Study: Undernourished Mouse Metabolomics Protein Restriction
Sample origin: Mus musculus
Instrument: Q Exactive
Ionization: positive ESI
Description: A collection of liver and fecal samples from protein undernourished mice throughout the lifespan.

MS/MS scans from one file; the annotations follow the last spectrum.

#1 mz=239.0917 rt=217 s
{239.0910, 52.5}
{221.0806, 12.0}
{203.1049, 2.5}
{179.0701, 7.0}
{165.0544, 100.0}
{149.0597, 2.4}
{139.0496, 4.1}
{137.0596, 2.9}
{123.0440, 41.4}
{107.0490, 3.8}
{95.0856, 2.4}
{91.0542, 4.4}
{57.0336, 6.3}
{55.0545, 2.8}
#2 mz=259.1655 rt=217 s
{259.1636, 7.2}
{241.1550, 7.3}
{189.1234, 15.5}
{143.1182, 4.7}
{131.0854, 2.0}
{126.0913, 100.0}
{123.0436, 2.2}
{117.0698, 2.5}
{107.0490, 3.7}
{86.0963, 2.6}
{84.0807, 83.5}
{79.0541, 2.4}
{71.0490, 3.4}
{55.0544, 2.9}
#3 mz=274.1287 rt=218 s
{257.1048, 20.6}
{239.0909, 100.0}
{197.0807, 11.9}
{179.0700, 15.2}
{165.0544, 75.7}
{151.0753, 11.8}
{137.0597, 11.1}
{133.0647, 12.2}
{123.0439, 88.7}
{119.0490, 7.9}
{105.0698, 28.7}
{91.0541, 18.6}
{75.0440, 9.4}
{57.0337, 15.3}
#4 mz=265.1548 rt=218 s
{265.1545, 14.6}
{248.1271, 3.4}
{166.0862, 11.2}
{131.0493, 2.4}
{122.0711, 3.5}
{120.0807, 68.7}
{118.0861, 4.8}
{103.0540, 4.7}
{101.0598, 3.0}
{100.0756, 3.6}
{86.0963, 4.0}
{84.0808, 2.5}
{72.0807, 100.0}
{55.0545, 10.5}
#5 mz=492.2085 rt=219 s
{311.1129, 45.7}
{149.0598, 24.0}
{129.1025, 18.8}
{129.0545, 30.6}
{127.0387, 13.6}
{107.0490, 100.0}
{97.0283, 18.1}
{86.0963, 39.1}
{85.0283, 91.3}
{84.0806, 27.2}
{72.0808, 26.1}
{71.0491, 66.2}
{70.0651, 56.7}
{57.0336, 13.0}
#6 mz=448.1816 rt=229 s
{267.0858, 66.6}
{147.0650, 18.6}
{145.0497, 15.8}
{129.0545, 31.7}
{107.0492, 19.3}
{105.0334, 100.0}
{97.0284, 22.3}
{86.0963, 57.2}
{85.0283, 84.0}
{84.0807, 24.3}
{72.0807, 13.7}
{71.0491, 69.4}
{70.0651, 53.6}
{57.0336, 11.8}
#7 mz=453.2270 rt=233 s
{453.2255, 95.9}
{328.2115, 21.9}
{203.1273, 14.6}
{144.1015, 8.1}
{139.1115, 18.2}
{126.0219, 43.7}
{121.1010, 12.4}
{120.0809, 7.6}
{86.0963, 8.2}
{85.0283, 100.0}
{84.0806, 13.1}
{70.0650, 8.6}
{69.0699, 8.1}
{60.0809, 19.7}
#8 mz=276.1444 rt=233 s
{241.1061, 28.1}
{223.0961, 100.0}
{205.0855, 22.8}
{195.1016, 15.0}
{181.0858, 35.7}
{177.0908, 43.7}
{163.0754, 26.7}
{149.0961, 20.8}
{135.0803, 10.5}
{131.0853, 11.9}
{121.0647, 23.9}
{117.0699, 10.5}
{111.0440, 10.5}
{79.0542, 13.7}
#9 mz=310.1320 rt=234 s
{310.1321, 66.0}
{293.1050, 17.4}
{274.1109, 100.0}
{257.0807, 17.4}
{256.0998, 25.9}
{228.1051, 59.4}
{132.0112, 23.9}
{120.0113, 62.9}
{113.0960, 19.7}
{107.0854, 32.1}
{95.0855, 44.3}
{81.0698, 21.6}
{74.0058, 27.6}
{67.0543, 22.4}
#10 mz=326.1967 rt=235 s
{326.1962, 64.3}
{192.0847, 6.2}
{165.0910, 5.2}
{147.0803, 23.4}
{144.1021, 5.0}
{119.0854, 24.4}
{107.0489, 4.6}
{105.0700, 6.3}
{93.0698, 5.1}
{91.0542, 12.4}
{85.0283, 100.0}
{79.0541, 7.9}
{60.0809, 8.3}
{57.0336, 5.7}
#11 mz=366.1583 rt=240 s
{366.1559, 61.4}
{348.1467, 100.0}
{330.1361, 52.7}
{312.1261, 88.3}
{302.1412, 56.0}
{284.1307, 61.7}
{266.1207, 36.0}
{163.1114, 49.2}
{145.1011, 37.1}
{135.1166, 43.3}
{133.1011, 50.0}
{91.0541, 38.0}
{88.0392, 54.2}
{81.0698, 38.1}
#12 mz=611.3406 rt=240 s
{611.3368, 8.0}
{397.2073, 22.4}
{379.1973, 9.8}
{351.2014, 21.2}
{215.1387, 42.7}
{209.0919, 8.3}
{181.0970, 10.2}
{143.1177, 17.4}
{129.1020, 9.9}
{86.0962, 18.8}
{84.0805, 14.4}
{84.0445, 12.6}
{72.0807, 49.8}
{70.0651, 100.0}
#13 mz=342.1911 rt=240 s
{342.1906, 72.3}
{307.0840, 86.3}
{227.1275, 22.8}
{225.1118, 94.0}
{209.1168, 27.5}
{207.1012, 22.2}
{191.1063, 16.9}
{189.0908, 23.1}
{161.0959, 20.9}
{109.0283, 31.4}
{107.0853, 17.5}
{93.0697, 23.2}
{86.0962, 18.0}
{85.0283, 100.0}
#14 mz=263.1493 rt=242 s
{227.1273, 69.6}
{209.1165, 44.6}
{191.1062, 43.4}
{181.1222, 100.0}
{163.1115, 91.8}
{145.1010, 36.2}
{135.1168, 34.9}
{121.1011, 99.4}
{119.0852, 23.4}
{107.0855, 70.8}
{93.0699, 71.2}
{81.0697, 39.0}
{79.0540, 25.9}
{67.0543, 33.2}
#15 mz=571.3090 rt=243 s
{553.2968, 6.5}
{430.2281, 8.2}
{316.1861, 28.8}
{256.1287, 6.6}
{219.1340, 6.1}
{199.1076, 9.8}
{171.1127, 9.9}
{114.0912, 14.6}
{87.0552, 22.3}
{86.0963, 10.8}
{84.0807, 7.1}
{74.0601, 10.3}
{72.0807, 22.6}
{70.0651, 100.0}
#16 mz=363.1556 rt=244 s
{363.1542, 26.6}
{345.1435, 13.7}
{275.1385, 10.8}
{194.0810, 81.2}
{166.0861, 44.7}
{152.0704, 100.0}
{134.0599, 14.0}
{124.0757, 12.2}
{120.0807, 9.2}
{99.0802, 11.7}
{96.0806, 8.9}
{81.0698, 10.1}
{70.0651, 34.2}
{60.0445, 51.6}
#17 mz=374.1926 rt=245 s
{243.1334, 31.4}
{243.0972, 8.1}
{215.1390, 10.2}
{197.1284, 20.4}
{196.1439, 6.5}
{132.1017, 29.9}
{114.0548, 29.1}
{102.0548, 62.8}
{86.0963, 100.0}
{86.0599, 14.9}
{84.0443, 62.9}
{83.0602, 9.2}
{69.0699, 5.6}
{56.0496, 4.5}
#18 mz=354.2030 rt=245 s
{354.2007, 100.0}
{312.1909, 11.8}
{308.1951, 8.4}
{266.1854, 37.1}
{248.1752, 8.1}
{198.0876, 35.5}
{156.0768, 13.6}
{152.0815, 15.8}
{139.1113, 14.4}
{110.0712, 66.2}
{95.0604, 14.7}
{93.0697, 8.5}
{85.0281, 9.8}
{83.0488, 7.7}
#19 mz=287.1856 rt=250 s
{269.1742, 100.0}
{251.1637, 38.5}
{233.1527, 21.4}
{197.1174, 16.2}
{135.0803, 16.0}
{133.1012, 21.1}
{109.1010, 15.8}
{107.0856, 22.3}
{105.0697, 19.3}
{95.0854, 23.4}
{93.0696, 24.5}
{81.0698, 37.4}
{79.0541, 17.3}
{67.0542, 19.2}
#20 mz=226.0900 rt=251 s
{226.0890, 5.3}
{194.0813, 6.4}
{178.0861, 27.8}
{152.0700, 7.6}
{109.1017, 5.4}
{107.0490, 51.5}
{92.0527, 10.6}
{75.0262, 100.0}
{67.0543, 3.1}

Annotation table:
1 (239.0917): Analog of 1-[3-hydroxy-2-(2-hydroxypropan-2-yl)-2,3-dihydro-1-benzofuran-5-yl]ethanone (CC(=O)c1ccc2c(c1)C(O)C(C(C)(C)O)O2); mass difference +1.9793, +O -CH2. (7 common, 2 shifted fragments) Ion C12H15O5+, neutral C12H14O5. The scaffold is a hypothesis. Possibly an in-source product of 3.
Annotated peaks: 91.0542: C7H7+; 107.0490: C7H7O+; 123.0440: C7H7O2+; 137.0596: C8H9O2+; 149.0597: C9H9O2+; 165.0544: C9H9O3+; 179.0701: C10H11O3+; 221.0806: C12H13O4+; 239.0910: C12H15O5+ (precursor)
2 (259.1655): Ion C12H23N2O4+, likely [M+H]+ of C12H22N2O4; structure open.
Annotated peaks: 84.0807: C5H10N+; 126.0913: C7H12NO+; 143.1182: C7H15N2O+; 189.1234: C8H17N2O3+; 241.1550: C12H21N2O3+; 259.1636: C12H23N2O4+ (precursor)
Structure candidates for C12H22N2O4 [M+H]+, most likely first: CCCC(=O)NC(CCCCNC(C)=O)C(=O)O (in silico), p=0.20; CCCC(=O)NCCCCC(NC(C)=O)C(=O)O (in silico), p=0.04; none of these, p=0.76
3 (274.1287): Ion formula C12H20NO6+; adduct and structure open.
Annotated peaks: 57.0337: C3H5O+; 75.0440: C3H7O2+; 91.0541: C7H7+; 105.0698: C8H9+; 119.0490: C8H7O+; 123.0439: C7H7O2+; 133.0647: C9H9O+; 137.0597: C8H9O2+; 151.0753: C9H11O2+; 165.0544: C9H9O3+; 179.0700: C10H11O3+; 197.0807: C10H13O4+; 239.0909: C12H15O5+
4 (265.1548): Neutral formula C14H20N2O3 ([M+H]+); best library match Valylphenylalanine, SMILES CC(C)C(N)C(=O)NC(Cc1ccccc1)C(=O)O.
Annotated peaks: 72.0807: C4H10N+ valine immonium; 103.0540: C8H7+; 120.0807: C8H10N+ phenylalanine immonium; 131.0493: C9H7O+; 166.0862: C9H12NO2+; 265.1545: C14H21N2O3+ (precursor)
5 (492.2085): Ion formula C21H34NO12+; adduct and structure open.
Annotated peaks: 57.0336: C3H5O+; 71.0491: C4H7O+; 85.0283: C4H5O2+; 97.0283: C5H5O2+; 107.0490: C7H7O+; 127.0387: C6H7O3+; 129.0545: C6H9O3+; 149.0598: C9H9O2+; 311.1129: C15H19O7+
6 (448.1816): Ion formula C19H30NO11+; adduct and structure open.
Annotated peaks: 57.0336: C3H5O+; 71.0491: C4H7O+; 85.0283: C4H5O2+; 97.0284: C5H5O2+; 105.0334: C7H5O+; 107.0492: C7H7O+; 129.0545: C6H9O3+; 145.0497: C6H9O4+; 147.0650: C6H11O4+; 267.0858: C13H15O6+
7 (453.2270): Ion C19H37N2O8S+, likely [M+H]+ of C19H36N2O8S; structure open.
Annotated peaks: 60.0809: C3H10N+; 69.0699: C5H9+; 70.0650: C4H8N+; 84.0806: C5H10N+; 85.0283: C4H5O2+; 86.0963: C5H12N+; 120.0809: C8H10N+; 121.1010: C9H13+; 126.0219: C2H8NO3S+; 139.1115: C9H15O+; 144.1015: C7H14NO2+; 203.1273: C10H19O4+; 328.2115: C17H30NO5+; 453.2255: C19H37N2O8S+ (precursor)
Structure candidates for C19H36N2O8S [M+H]+, most likely first: C[N+](C)(C)CC(CC(=O)[O-])OC(=O)CCCCCCCCC(=O)NCCS(=O)(=O)O (in silico), p=0.11; CCCCCCCC(C(=O)NCCS(=O)(=O)O)C(=O)OC(CC(=O)[O-])C[N+](C)(C)C (in silico), p=0.04; none of these, p=0.85
8 (276.1444): Ion formula C12H22NO6+; adduct and structure open.
Annotated peaks: 79.0542: C6H7+; 111.0440: C6H7O2+; 117.0699: C9H9+; 121.0647: C8H9O+; 131.0853: C10H11+; 135.0803: C9H11O+; 149.0961: C10H13O+; 163.0754: C10H11O2+; 177.0908: C11H13O2+; 181.0858: C10H13O3+; 195.1016: C11H15O3+; 205.0855: C12H13O3+; 223.0961: C12H15O4+; 241.1061: C12H17O5+
9 (310.1320): Ion C12H24NO6S+, likely [M+H]+ of C12H23NO6S; structure open.
Annotated peaks: 67.0543: C5H7+; 74.0058: C2H4NS+; 81.0698: C6H9+; 95.0855: C7H11+; 107.0854: C8H11+; 113.0960: C7H13O+; 120.0113: C3H6NO2S+; 132.0112: C4H6NO2S+; 228.1051: C11H18NO2S+; 256.0998: C12H18NO3S+; 274.1109: C12H20NO4S+; 293.1050: C12H21O6S+; 310.1321: C12H24NO6S+ (precursor)
10 (326.1967): acylcarnitine; CAR 10:3;O; C17H27NO5; [M+H]+.
Annotated peaks: 57.0336: C3H5O+; 60.0809: C3H10N+; 79.0541: C6H7+; 85.0283: C4H5O2+; 91.0542: C7H7+; 93.0698: C7H9+; 105.0700: C8H9+; 107.0489: C7H7O+; 119.0854: C9H11+; 144.1021: C7H14NO2+; 147.0803: C10H11O+; 165.0910: C10H13O2+; 326.1962: C17H28NO5+ (precursor)
11 (366.1583): C15H28NO7S+ fits the precursor and fragments; [M+H]+ of C15H27NO7S. Structure not assigned.
Annotated peaks: 81.0698: C6H9+; 88.0392: C3H6NO2+; 91.0541: C7H7+; 133.1011: C10H13+; 135.1166: C10H15+; 145.1011: C11H13+; 163.1114: C11H15O+; 266.1207: C14H20NO2S+; 284.1307: C14H22NO3S+; 302.1412: C14H24NO4S+; 312.1261: C15H22NO4S+; 330.1361: C15H24NO5S+; 348.1467: C15H26NO6S+; 366.1559: C15H28NO7S+ (precursor)
12 (611.3406): Ion C28H47N6O9+, likely [M+H]+ of C28H46N6O9; structure open.
Annotated peaks: 70.0651: C4H8N+; 72.0807: C4H10N+; 84.0445: C4H6NO+; 84.0805: C5H10N+; 86.0962: C5H12N+; 129.1020: C6H13N2O+; 143.1177: C7H15N2O+; 181.0970: C9H13N2O2+; 209.0919: C10H13N2O3+; 215.1387: C10H19N2O3+; 397.2073: C18H29N4O6+; 611.3368: C28H47N6O9+ (precursor)
Structure candidates for C28H46N6O9 [M+H]+, most likely first: CC(NC(=O)C1CCCN1C(=O)C(N)CCC(=O)O)C(=O)NC(C(=O)N1CCCC1C(=O)NC(C(=O)O)C(C)C)C(C)C (in silico), p=0.17; none of these, p=0.83
13 (342.1911): Lipid: CAR 10:3;O2 (C17H27NO6, [M+H]+).
Annotated peaks: 85.0283: C4H5O2+; 86.0962: C5H12N+; 93.0697: C7H9+; 107.0853: C8H11+; 109.0283: C6H5O2+; 161.0959: C11H13O+; 191.1063: C12H15O2+; 207.1012: C12H15O3+; 209.1168: C12H17O3+; 225.1118: C12H17O4+; 227.1275: C12H19O4+; 342.1906: C17H28NO6+ (precursor)
14 (263.1493): Ion C12H23O6+, likely [M+H]+ of C12H22O6; structure open.
Annotated peaks: 67.0543: C5H7+; 79.0540: C6H7+; 81.0697: C6H9+; 93.0699: C7H9+; 107.0855: C8H11+; 119.0852: C9H11+; 121.1011: C9H13+; 135.1168: C10H15+; 145.1010: C11H13+; 163.1115: C11H15O+; 181.1222: C11H17O2+; 191.1062: C12H15O2+; 209.1165: C12H17O3+; 227.1273: C12H19O4+
15 (571.3090): Ion C25H43N6O9+, likely [M+H]+ of C25H42N6O9; structure open.
Annotated peaks: 70.0651: C4H8N+; 72.0807: C4H10N+; 74.0601: C3H8NO+; 84.0807: C5H10N+; 86.0963: C5H12N+; 87.0552: C3H7N2O+; 114.0912: C6H12NO+; 171.1127: C8H15N2O2+; 199.1076: C9H15N2O3+; 219.1340: C9H19N2O4+; 256.1287: C11H18N3O4+; 316.1861: C14H26N3O5+; 430.2281: C18H32N5O7+; 553.2968: C25H41N6O8+
16 (363.1556): Ion formula C18H23N2O6+; adduct and structure open.
Annotated peaks: 60.0445: C2H6NO+; 70.0651: C4H8N+; 81.0698: C6H9+; 96.0806: C6H10N+; 99.0802: C6H11O+; 120.0807: C8H10N+; 124.0757: C7H10NO+; 134.0599: C8H8NO+; 152.0704: C8H10NO2+; 166.0861: C9H12NO2+; 194.0810: C10H12NO3+; 275.1385: C15H19N2O3+; 345.1435: C18H21N2O5+; 363.1542: C18H23N2O6+ (precursor)
17 (374.1926): Ion C16H28N3O7+, likely [M+H]+ of C16H27N3O7; structure open.
Annotated peaks: 56.0496: C3H6N+; 69.0699: C5H9+; 83.0602: C4H7N2+; 84.0443: C4H6NO+; 86.0599: C4H8NO+; 86.0963: C5H12N+; 102.0548: C4H8NO2+; 114.0548: C5H8NO2+; 132.1017: C6H14NO2+; 196.1439: C10H18N3O+; 197.1284: C10H17N2O2+; 215.1390: C10H19N2O3+; 243.0972: C10H15N2O5+; 243.1334: C11H19N2O4+
18 (354.2030): Ion C17H28N3O5+, likely [M+H]+ of C17H27N3O5; structure open.
Annotated peaks: 83.0488: C5H7O+; 85.0281: C4H5O2+; 93.0697: C7H9+; 95.0604: C5H7N2+; 110.0712: C5H8N3+; 139.1113: C9H15O+; 152.0815: C7H10N3O+; 156.0768: C6H10N3O2+; 198.0876: C8H12N3O3+; 248.1752: C14H22N3O+; 266.1854: C14H24N3O2+; 312.1909: C15H26N3O4+; 354.2007: C17H28N3O5+ (precursor)
Structure candidates for C17H27N3O5 [M+H]+, most likely first: CCCCCC1OC(O)CC1n1cnc(CC(NC(C)=O)C(=O)O)c1, p=0.30; CCCCCC(=O)C(CCO)n1cnc(CC(NC(C)=O)C(=O)O)c1 (in silico), p=0.03; none of these, p=0.67
19 (287.1856): Ion C15H27O5+, likely [M+H]+ of C15H26O5; structure open.
Annotated peaks: 67.0542: C5H7+; 79.0541: C6H7+; 81.0698: C6H9+; 93.0696: C7H9+; 95.0854: C7H11+; 105.0697: C8H9+; 107.0856: C8H11+; 109.1010: C8H13+; 133.1012: C10H13+; 135.0803: C9H11O+; 197.1174: C11H17O3+; 233.1527: C15H21O2+; 251.1637: C15H23O3+; 269.1742: C15H25O4+
20 (226.0900): Ion C11H16NO2S+, likely [M+H]+ of C11H15NO2S; structure open.
Annotated peaks: 75.0262: C3H7S+; 92.0527: C3H10NS+; 107.0490: C7H7O+; 109.1017: C8H13+; 152.0700: C8H10NO2+; 178.0861: C10H12NO2+; 226.0890: C11H16NO2S+ (precursor)
Structure candidates for C11H15NO2S [M+H]+, most likely first: CSCCNC(=O)Cc1ccc(O)cc1 (in silico), p=0.22; none of these, p=0.78
